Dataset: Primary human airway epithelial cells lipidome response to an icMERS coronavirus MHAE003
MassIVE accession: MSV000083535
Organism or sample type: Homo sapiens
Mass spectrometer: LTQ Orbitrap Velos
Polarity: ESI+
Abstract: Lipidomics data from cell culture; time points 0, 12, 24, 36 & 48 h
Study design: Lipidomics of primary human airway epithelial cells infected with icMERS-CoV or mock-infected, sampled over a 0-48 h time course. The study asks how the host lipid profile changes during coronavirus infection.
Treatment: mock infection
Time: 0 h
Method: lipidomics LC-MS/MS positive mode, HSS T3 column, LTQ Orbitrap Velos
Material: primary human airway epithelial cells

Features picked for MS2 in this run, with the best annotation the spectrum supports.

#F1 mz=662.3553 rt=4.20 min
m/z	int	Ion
99.0441	102	C5H7O2+
103.0389	1000	C4H7O3+
111.0440	82	C6H7O2+
133.0857	173	C6H13O3+
147.0650	60	C6H11O4+
155.0700	97	C8H11O3+
ID: C28H56NO16+; most likely C28H52O16 as [M+NH4]+. No structure assigned. Confidence 0.96.
Possible structures for C28H52O16 [M+NH4]+ (probability): O=C(O)CCCCC(=O)OCCOCCOCCOCCOCCOCCOCCOCCOCCOCCOCC(=O)O, p=10%; other, p=90%

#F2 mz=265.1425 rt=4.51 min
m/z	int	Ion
125.0599	41
149.0596	804	C9H9O2+
201.1273	63
205.1217	43	C13H17O2+ (loss of C2H4O2)
219.1378	683	C14H19O2+ (loss of CH2O2)
247.1327	1000	C15H19O3+ (loss of H2O)
265.1413	366	precursor
ID: Level 3: related to the [M+H]+ ion of 5-(3,4-Dihydroxybenzyl)-4,5-dihydrofuran-2(3H)-one, O=C1CCC(Cc2ccc(O)c(O)c2)O1, with +C4H8 (+56.0626 Da). (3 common, 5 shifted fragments) Ion C15H21O4+, neutral C15H20O4. The formula is firmer than the structure.

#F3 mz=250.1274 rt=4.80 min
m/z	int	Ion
100.0758	90	C5H10NO+
116.0706	107	C5H10NO2+
117.0545	41	C5H9O3+
128.0705	52	C6H10NO2+
160.0967	1000	C7H14NO3+ (loss of C3H6O3)
250.1281	152	precursor
ID: C10H20NO6+; most likely C10H19NO6 as [M+H]+. No structure assigned. Class: Carboxylic acids and derivatives. Confidence 0.97.
